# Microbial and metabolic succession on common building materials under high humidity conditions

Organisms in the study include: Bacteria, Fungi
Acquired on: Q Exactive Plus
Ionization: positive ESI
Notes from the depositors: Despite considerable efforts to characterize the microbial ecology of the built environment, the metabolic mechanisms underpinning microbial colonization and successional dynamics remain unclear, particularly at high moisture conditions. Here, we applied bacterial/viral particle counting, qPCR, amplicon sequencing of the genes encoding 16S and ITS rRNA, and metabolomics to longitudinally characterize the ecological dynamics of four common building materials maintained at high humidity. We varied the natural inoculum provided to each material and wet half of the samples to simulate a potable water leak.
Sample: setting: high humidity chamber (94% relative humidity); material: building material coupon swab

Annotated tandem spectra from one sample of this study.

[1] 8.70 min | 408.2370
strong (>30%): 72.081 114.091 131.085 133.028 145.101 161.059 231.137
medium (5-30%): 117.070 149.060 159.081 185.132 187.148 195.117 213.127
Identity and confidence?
C22H34NO6+; most likely C22H33NO6 as [M+H]+. No structure assigned. Likely class: Naphthofurans. (p = 0.97).
Possible structures for C22H33NO6 [M+H]+ (probability): 46% Berkedrimane B, CC(=O)NC(C(=O)OC1CCC(C)(C)C2CC=C3C(=O)OCC3(O)C12C)C(C)C; 8% Minioluteumide D, CC(=O)NC(C(=O)OC1CCC(C)(C)C2CC(O)C3=C(COC3=O)C12C)C(C)C; 46% other
Assigned peaks: 72.081 = C4H10N+; 114.091 = C6H12NO+; 117.070 = C9H9+; 131.085 = C10H11+; 133.028 = C8H5O2+; 145.101 = C11H13+; 149.060 = C9H9O2+; 159.081 = C11H11O+; 161.059 = C10H9O2+; 185.132 = C14H17+; 187.148 = C14H19+; 195.117 = C15H15+; 213.127 = C15H17O+; 231.137 = C15H19O2+

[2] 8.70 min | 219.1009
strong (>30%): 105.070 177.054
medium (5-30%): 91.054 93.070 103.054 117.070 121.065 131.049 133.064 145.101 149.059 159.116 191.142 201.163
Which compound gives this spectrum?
Ion formula C13H15O3+; adduct and structure open. (p = 0.99).
Assigned peaks: 91.054 = C7H7+; 93.070 = C7H9+; 103.054 = C8H7+; 105.070 = C8H9+; 117.070 = C9H9+; 121.065 = C8H9O+ (C5H6O2 lost); 131.049 = C9H7O+ (C4H8O2 lost); 133.064 = C9H9O+ (C4H6O2 lost); 145.101 = C11H13+ (C2H2O3 lost); 149.059 = C9H9O2+ (C4H6O lost); 177.054 = C10H9O3+ (C3H6 lost)

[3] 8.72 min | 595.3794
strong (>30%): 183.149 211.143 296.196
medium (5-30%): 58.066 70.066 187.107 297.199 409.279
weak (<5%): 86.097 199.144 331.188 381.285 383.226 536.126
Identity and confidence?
C29H51N6O7+; most likely C29H50N6O7 as [M+H]+. No structure assigned. (p = 0.94).
Assigned peaks: 58.066 = C3H8N+; 70.066 = C4H8N+; 86.097 = C5H12N+; 183.149 = C10H19N2O+; 187.107 = C8H15N2O3+; 211.143 = C11H19N2O2+; 296.196 = C15H26N3O3+; 331.188 = C16H23N6O2+; 409.279 = C21H37N4O4+

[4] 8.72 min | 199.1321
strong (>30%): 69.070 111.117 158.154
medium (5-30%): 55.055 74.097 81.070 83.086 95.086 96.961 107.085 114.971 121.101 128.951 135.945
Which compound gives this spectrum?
Ion formula C11H19O3+; adduct and structure open. (p = 0.99).
Assigned peaks: 55.055 = C4H7+; 69.070 = C5H9+; 81.070 = C6H9+; 83.086 = C6H11+; 95.086 = C7H11+; 107.085 = C8H11+ (C3H8O3 lost); 111.117 = C8H15+ (C3H4O3 lost); 121.101 = C9H13+ (C2H6O3 lost)

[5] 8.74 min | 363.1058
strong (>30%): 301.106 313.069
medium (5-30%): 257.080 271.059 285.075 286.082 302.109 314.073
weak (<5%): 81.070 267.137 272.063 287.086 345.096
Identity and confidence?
C18H19O8+; most likely C18H18O8 as [M+H]+. No structure assigned. Likely class: Benzene and substituted derivatives. (p = 1.00).
Possible structures for C18H18O8 [M+H]+ (probability): 6% COC(=O)c1cc(OC)cc(OC)c1Oc1cc(C)cc(O)c1C(=O)O (in silico); 5% 8'-O-methylasterric acid, COC(=O)c1cc(O)cc(OC)c1Oc1cc(C)cc(OC)c1C(=O)O; 89% other
Assigned peaks: 257.080 = C15H13O4+; 271.059 = C15H11O5+ (C3H8O3 lost); 285.075 = C16H13O5+ (C2H6O3 lost); 286.082 = C16H14O5+•; 301.106 = C17H17O5+ (CH2O3 lost); 313.069 = C17H13O6+ (CH6O2 lost)

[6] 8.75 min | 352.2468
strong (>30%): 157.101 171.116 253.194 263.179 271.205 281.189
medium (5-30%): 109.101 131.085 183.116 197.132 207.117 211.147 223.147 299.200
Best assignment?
C20H34NO4+; most likely C20H30O4 as [M+NH4]+. No structure assigned. (p = 0.98).
Assigned peaks: 109.101 = C8H13+; 131.085 = C10H11+; 157.101 = C12H13+; 171.116 = C13H15+; 183.116 = C14H15+; 223.147 = C17H19+; 253.194 = C19H25+ (CH9NO4 lost); 263.179 = C20H23+ (H11NO4 lost); 271.205 = C19H27O+ (CH7NO3 lost); 281.189 = C20H25O+ (H9NO3 lost); 299.200 = C20H27O2+ (2 H2O + NH3 lost)

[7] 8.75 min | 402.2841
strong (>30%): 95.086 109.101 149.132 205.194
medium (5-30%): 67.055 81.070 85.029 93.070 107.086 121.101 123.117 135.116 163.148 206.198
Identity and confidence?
C21H40NO6+; most likely C21H36O6 as [M+NH4]+. No structure assigned. Likely class: Prenol lipids. (p = 0.98).
Assigned peaks: 67.055 = C5H7+; 81.070 = C6H9+; 85.029 = C4H5O2+; 93.070 = C7H9+; 95.086 = C7H11+; 107.086 = C8H11+; 109.101 = C8H13+; 121.101 = C9H13+; 123.117 = C9H15+; 135.116 = C10H15+; 149.132 = C11H17+; 163.148 = C12H19+; 205.194 = C15H25+

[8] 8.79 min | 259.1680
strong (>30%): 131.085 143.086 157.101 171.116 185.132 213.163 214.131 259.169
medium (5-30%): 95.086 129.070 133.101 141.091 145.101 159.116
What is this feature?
Ion formula C17H23O2+; adduct and structure open. (p = 1.00).
Assigned peaks: 95.086 = C7H11+; 129.070 = C10H9+; 131.085 = C10H11+; 133.101 = C10H13+; 141.091 = C8H13O2+; 143.086 = C11H11+; 145.101 = C11H13+; 157.101 = C12H13+; 159.116 = C12H15+; 171.116 = C13H15+ (C4H8O2 lost); 185.132 = C14H17+ (C3H6O2 lost); 213.163 = C16H21+ (CH2O2 lost); 259.169 = precursor

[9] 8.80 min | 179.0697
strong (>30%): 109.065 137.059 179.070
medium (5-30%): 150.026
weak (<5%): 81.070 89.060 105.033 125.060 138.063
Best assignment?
Ion formula C10H11O3+; adduct and structure open. Possibly formed in the source. (p = 1.00).
Assigned peaks: 109.065 = C7H9O+ (C3H2O2 lost); 125.060 = C7H9O2+ (C3H2O lost); 137.059 = C8H9O2+ (C2H2O lost); 179.070 = precursor

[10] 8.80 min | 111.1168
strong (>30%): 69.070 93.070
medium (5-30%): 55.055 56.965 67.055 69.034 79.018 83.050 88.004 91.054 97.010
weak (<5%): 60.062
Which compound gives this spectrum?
Ion formula C8H15+; adduct and structure open. (p = 1.00).
Assigned peaks: 55.055 = C4H7+ (C4H8 lost); 67.055 = C5H7+ (C3H8 lost); 69.070 = C5H9+ (C3H6 lost)

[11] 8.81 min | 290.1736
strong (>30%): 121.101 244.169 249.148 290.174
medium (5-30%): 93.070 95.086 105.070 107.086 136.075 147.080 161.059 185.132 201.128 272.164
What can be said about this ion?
Ion formula C17H24NO3+; adduct and structure open. (p = 0.99).
Assigned peaks: 93.070 = C7H9+; 95.086 = C7H11+; 105.070 = C8H9+; 107.086 = C8H11+; 121.101 = C9H13+; 136.075 = C8H10NO+; 147.080 = C10H11O+; 161.059 = C10H9O2+; 185.132 = C14H17+; 201.128 = C14H17O+ (C3H7NO2 lost); 244.169 = C16H22NO+ (CH2O2 lost); 249.148 = C15H21O3+ (C2H3N lost); 272.164 = C17H22NO2+ (H2O lost); 290.174 = precursor

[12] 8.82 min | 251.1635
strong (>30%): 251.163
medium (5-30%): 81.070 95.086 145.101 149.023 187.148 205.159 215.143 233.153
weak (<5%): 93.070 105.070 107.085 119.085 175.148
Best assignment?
C15H23O3+; most likely C15H22O3 as [M+H]+. No structure assigned. (p = 0.93).
Assigned peaks: 81.070 = C6H9+; 93.070 = C7H9+; 95.086 = C7H11+; 105.070 = C8H9+; 107.085 = C8H11+; 119.085 = C9H11+; 145.101 = C11H13+; 175.148 = C13H19+ (C2H4O3 lost); 187.148 = C14H19+ (CH2O2 + H2O lost); 205.159 = C14H21O+ (CH2O2 lost); 215.143 = C15H19O+ (2 H2O lost); 233.153 = C15H21O2+ (H2O lost); 251.163 = precursor

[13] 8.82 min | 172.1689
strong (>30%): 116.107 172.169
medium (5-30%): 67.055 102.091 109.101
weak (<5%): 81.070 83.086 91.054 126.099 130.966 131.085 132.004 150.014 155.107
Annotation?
C10H22NO+; most likely C10H21NO as [M+H]+. No structure assigned. (p = 0.95).
Assigned peaks: 67.055 = C5H7+; 81.070 = C6H9+ (C4H13NO lost); 83.086 = C6H11+ (C4H11NO lost); 102.091 = C5H12NO+ (C5H10 lost); 109.101 = C8H13+ (C2H9NO lost); 116.107 = C6H14NO+ (C4H8 lost); 172.169 = precursor

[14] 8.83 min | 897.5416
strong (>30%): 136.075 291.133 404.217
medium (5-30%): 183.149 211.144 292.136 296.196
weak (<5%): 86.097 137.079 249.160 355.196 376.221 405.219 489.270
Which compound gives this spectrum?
Unassigned.

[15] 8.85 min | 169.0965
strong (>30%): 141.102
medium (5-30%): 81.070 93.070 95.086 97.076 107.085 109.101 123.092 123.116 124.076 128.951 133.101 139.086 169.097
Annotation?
Ion formula C8H13N2O2+; adduct and structure open. Possibly formed in the source. (p = 0.99).
Assigned peaks: 81.070 = C6H9+ (C2H4N2O2 lost); 93.070 = C7H9+ (CH4N2O2 lost); 95.086 = C7H11+ (CH2N2O2 lost); 97.076 = C5H9N2+ (C3H4O2 lost); 123.092 = C7H11N2+ (CH2O2 lost); 124.076 = C7H10NO+ (CH3NO lost); 139.086 = C7H11N2O+ (CH2O lost); 141.102 = C7H13N2O+ (CO lost); 169.097 = precursor

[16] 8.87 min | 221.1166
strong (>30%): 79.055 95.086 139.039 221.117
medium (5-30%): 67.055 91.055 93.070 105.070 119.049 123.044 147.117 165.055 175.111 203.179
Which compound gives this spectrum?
Ion formula C13H17O3+; adduct and structure open. (p = 0.99).
Assigned peaks: 67.055 = C5H7+; 79.055 = C6H7+; 91.055 = C7H7+; 93.070 = C7H9+; 95.086 = C7H11+; 105.070 = C8H9+; 119.049 = C8H7O+; 123.044 = C7H7O2+ (C6H10O lost); 139.039 = C7H7O3+ (C6H10 lost); 147.117 = C11H15+ (C2H2O3 lost); 165.055 = C9H9O3+ (C4H8 lost); 175.111 = C12H15O+ (CH2O2 lost); 221.117 = precursor

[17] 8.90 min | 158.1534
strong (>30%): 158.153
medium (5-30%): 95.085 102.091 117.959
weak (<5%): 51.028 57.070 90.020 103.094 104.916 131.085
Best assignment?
C9H20NO+; most likely C9H19NO as [M+H]+. No structure assigned. (p = 0.93).
Assigned peaks: 57.070 = C4H9+; 95.085 = C7H11+ (C2H9NO lost); 102.091 = C5H12NO+ (C4H8 lost); 158.153 = precursor

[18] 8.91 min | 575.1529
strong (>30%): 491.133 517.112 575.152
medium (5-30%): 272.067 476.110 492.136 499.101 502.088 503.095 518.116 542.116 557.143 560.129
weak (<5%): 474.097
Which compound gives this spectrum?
C31H27O11+; most likely C31H26O11 as [M+H]+. No structure assigned. Likely class: Naphthopyrans. (p = 0.97).
Possible structures for C31H26O11 [M+H]+ (probability): 6% COc1cc(OC)c2c(O)c3c(c(-c4c(O)cc5cc(O)c6c(=O)cc(C)oc6c5c4OC)c2c1)OC(C)(O)CC3=O; 5% Aurasperone F, COc1cc(OC)c2c(O)c3c(=O)cc(C)oc3c(-c3c(O)cc4cc5c(c(O)c4c3OC)C(=O)CC(C)(O)O5)c2c1; 89% other
Assigned peaks: 476.110 = C26H20O9+•; 491.133 = C27H23O9+ (C4H4O2 lost); 499.101 = C28H19O9+ (C3H8O2 lost); 502.088 = C27H18O10+•; 503.095 = C27H19O10+ (C4H8O lost); 517.112 = C28H21O10+ (C3H6O lost); 557.143 = C31H25O10+ (H2O lost); 575.152 = precursor

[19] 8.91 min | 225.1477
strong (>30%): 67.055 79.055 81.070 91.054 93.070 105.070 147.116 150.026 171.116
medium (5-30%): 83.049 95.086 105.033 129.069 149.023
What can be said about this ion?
Ion formula C13H21O3+; adduct and structure open. (p = 0.99).
Assigned peaks: 67.055 = C5H7+; 79.055 = C6H7+; 81.070 = C6H9+; 83.049 = C5H7O+; 91.054 = C7H7+; 93.070 = C7H9+; 95.086 = C7H11+; 105.033 = C7H5O+; 105.070 = C8H9+; 129.069 = C10H9+ (C3H12O3 lost); 147.116 = C11H15+ (C2H6O3 lost); 171.116 = C13H15+ (3 H2O lost)

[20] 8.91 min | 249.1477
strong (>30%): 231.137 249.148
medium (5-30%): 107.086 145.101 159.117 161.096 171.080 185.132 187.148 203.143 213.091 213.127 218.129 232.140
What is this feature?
C15H21O3+; most likely C15H20O3 as [M+H]+. No structure assigned. (p = 0.94).
Assigned peaks: 107.086 = C8H11+; 145.101 = C11H13+; 159.117 = C12H15+ (C3H6O3 lost); 161.096 = C11H13O+ (C4H8O2 lost); 171.080 = C12H11O+ (C3H10O2 lost); 185.132 = C14H17+ (CH2O2 + H2O lost); 187.148 = C14H19+ (CH2O3 lost); 203.143 = C14H19O+ (CH2O2 lost); 213.127 = C15H17O+ (2 H2O lost); 218.129 = C14H18O2+•; 231.137 = C15H19O2+ (H2O lost); 249.148 = precursor

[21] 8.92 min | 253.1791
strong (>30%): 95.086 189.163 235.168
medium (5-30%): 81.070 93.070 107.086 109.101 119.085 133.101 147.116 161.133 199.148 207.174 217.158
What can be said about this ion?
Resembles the [M+H]+ spectrum of Valerenic acid (CC(=CC1CCC(C)C2CCC(C)=C12)C(=O)O, m/z 235.1693); the precursor differs by +H2O. That gives C15H25O3+. Most simply water added: a hydrated form, or a less dehydrated ion of the same compound, position undetermined. The link is tentative.
Assigned peaks: 81.070 = C6H9+; 93.070 = C7H9+; 95.086 = C7H11+; 107.086 = C8H11+; 109.101 = C8H13+; 119.085 = C9H11+; 133.101 = C10H13+; 147.116 = C11H15+; 161.133 = C12H17+ (C3H8O3 lost); 189.163 = C14H21+ (CH2O2 + H2O lost); 199.148 = C15H19+ (3 H2O lost); 207.174 = C14H23O+ (CH2O2 lost); 217.158 = C15H21O+ (2 H2O lost); 235.168 = C15H23O2+ (H2O lost)

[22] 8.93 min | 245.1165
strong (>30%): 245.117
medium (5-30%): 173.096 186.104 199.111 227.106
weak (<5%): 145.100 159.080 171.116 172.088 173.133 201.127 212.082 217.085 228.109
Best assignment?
Ion formula C15H17O3+; adduct and structure open. (p = 0.99).
Assigned peaks: 145.100 = C11H13+; 159.080 = C11H11O+ (C4H6O2 lost); 171.116 = C13H15+ (C2H2O3 lost); 172.088 = C12H12O+•; 173.096 = C12H13O+ (C3H4O2 lost); 173.133 = C13H17+ (C2O3 lost); 186.104 = C13H14O+•; 199.111 = C14H15O+ (CH2O2 lost); 201.127 = C14H17O+ (CO2 lost); 217.085 = C13H13O3+ (C2H4 lost); 227.106 = C15H15O2+ (H2O lost); 245.117 = precursor

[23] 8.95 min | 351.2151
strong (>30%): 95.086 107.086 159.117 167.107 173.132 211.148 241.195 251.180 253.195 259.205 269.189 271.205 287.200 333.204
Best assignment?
C20H31O5+; most likely C20H30O5 as [M+H]+. No structure assigned. (p = 0.88).
Assigned peaks: 95.086 = C7H11+; 107.086 = C8H11+; 159.117 = C12H15+; 167.107 = C10H15O2+; 173.132 = C13H17+; 241.195 = C18H25+; 251.180 = C19H23+; 253.195 = C19H25+ (CH6O5 lost); 259.205 = C18H27O+ (C2H4O4 lost); 269.189 = C19H25O+ (CH6O4 lost); 271.205 = C19H27O+ (CH4O4 lost); 287.200 = C19H27O2+ (CH2O2 + H2O lost); 333.204 = C20H29O4+ (H2O lost)

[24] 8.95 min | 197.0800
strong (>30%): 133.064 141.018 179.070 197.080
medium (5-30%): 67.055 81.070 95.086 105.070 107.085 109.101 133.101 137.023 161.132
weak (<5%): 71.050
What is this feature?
C10H13O4+; most likely C10H12O4 as [M+H]+. No structure assigned. (p = 0.84).
Assigned peaks: 67.055 = C5H7+; 71.050 = C4H7O+; 81.070 = C6H9+; 95.086 = C7H11+; 105.070 = C8H9+ (C2H4O4 lost); 107.085 = C8H11+ (C2H2O4 lost); 109.101 = C8H13+ (C2O4 lost); 133.064 = C9H9O+ (CH2O2 + H2O lost); 137.023 = C7H5O3+ (C3H8O lost); 141.018 = C6H5O4+ (C4H8 lost); 179.070 = C10H11O3+ (H2O lost); 197.080 = precursor

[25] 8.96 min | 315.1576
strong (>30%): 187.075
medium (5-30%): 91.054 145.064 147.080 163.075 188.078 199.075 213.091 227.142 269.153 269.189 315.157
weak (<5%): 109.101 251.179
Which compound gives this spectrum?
Ion formula C19H23O4+; adduct and structure open. (p = 1.00).
Assigned peaks: 91.054 = C7H7+; 109.101 = C8H13+; 145.064 = C10H9O+; 147.080 = C10H11O+; 163.075 = C10H11O2+; 187.075 = C12H11O2+; 199.075 = C13H11O2+; 213.091 = C14H13O2+; 227.142 = C16H19O+ (C3H4O3 lost); 269.153 = C18H21O2+ (CH2O2 lost); 315.157 = precursor

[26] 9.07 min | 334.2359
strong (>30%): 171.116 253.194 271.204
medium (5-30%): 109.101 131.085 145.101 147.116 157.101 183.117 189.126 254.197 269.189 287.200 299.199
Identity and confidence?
C20H32NO3+; most likely C20H28O3 as [M+NH4]+. No structure assigned. (p = 0.98).
Possible structures for C20H28O3 [M+NH4]+ (probability): 28% CC(C)(O)c1ccc2c(c1)CCC1C(C)(C(=O)O)CCCC21C; 4% Majusanic acid E, CC(CO)c1ccc2c(c1)CCC1C(C)(C(=O)O)CCCC21C; 68% other
Assigned peaks: 109.101 = C8H13+; 131.085 = C10H11+; 145.101 = C11H13+; 147.116 = C11H15+; 157.101 = C12H13+; 171.116 = C13H15+; 183.117 = C14H15+; 189.126 = C13H17O+; 253.194 = C19H25+ (CH7NO3 lost); 269.189 = C19H25O+ (CH7NO2 lost); 271.204 = C19H27O+ (CH5NO2 lost); 287.200 = C19H27O2+ (CH5NO lost); 299.199 = C20H27O2+ (H2O + NH3 lost)

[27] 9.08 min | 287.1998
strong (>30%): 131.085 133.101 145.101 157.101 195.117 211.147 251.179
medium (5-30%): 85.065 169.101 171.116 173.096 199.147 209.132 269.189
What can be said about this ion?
C19H27O2+; most likely C19H26O2 as [M+H]+. No structure assigned. (p = 0.76).
Assigned peaks: 85.065 = C5H9O+; 131.085 = C10H11+; 133.101 = C10H13+; 145.101 = C11H13+; 157.101 = C12H13+; 169.101 = C13H13+; 171.116 = C13H15+; 173.096 = C12H13O+; 199.147 = C15H19+ (C4H8O2 lost); 209.132 = C16H17+ (C3H10O2 lost); 211.147 = C16H19+ (C3H8O2 lost); 251.179 = C19H23+ (2 H2O lost)

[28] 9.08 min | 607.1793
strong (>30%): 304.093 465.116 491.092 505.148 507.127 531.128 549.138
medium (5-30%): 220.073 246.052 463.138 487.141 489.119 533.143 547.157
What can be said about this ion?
Ion formula C32H31O12+; adduct and structure open. Likely class: Naphthopyrans. (p = 0.98).
Assigned peaks: 220.073 = C12H12O4+•; 246.052 = C13H10O5+•; 304.093 = C16H16O6+•; 463.138 = C26H23O8+; 465.116 = C25H21O9+; 489.119 = C27H21O9+; 505.148 = C28H25O9+; 507.127 = C27H23O10+; 531.128 = C29H23O10+ (C3H8O2 lost); 533.143 = C29H25O10+ (C3H6O2 lost); 547.157 = C30H27O10+ (C2H4O2 lost); 549.138 = C29H25O11+ (C3H6O lost)

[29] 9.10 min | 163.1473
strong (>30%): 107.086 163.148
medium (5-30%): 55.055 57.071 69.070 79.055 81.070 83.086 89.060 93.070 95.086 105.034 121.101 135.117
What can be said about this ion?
Ion formula C12H19+; adduct and structure open. (p = 0.99).
Assigned peaks: 55.055 = C4H7+; 57.071 = C4H9+; 69.070 = C5H9+ (C7H10 lost); 79.055 = C6H7+ (C6H12 lost); 81.070 = C6H9+ (C6H10 lost); 83.086 = C6H11+ (C6H8 lost); 93.070 = C7H9+ (C5H10 lost); 95.086 = C7H11+ (C5H8 lost); 107.086 = C8H11+ (C4H8 lost); 121.101 = C9H13+ (C3H6 lost); 135.117 = C10H15+ (C2H4 lost); 163.148 = precursor

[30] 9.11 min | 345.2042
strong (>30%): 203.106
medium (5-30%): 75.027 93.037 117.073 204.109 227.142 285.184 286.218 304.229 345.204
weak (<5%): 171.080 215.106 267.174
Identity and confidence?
C21H29O4+; most likely C21H28O4 as [M+H]+. No structure assigned. Likely class: Prenol lipids. (p = 0.94).
Possible structures for C21H28O4 [M+H]+ (probability): 44% Methyl 15-hydroxy-7-oxodehydroabietate, COC(=O)C1(C)CCCC2(C)c3ccc(C(C)(C)O)cc3C(=O)CC12; 10% COC(=O)C1(C)CCCC2(C)c3cc(OC)c(C(C)=O)cc3CCC12; 5% COC(=O)C1(C)CCCC2(C)c3cc(O)c(C(C)C)cc3C(=O)CC12; 41% other
Assigned peaks: 203.106 = C13H15O2+; 227.142 = C16H19O+; 267.174 = C19H23O+ (C2H6O3 lost); 285.184 = C19H25O2+ (C2H4O2 lost); 345.204 = precursor

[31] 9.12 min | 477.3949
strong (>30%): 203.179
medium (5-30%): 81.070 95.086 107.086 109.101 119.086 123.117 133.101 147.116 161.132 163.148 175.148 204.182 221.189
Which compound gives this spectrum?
Ion formula C30H53O4+; adduct and structure open. (p = 0.99).
Assigned peaks: 81.070 = C6H9+; 95.086 = C7H11+; 107.086 = C8H11+; 109.101 = C8H13+; 119.086 = C9H11+; 123.117 = C9H15+; 133.101 = C10H13+; 147.116 = C11H15+; 161.132 = C12H17+; 163.148 = C12H19+; 175.148 = C13H19+; 203.179 = C15H23+; 221.189 = C15H25O+

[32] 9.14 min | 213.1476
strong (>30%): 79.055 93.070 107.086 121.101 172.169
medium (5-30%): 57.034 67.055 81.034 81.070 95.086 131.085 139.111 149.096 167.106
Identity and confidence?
C12H21O3+; most likely C12H20O3 as [M+H]+. No structure assigned. (p = 0.96).
Assigned peaks: 57.034 = C3H5O+; 67.055 = C5H7+; 79.055 = C6H7+; 81.034 = C5H5O+; 81.070 = C6H9+; 93.070 = C7H9+; 95.086 = C7H11+; 107.086 = C8H11+; 121.101 = C9H13+ (C3H8O3 lost); 131.085 = C10H11+ (C2H10O3 lost); 139.111 = C9H15O+ (C3H6O2 lost); 149.096 = C10H13O+ (C2H8O2 lost); 167.106 = C10H15O2+ (C2H6O lost)

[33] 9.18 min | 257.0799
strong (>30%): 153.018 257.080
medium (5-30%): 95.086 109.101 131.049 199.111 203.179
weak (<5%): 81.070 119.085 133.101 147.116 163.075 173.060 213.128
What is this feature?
Ion formula C15H13O4+; adduct and structure open. Likely class: Flavonoids. Possibly formed in the source. (p = 1.00).
Assigned peaks: 131.049 = C9H7O+; 153.018 = C7H5O4+; 173.060 = C11H9O2+ (C4H4O2 lost); 257.080 = precursor
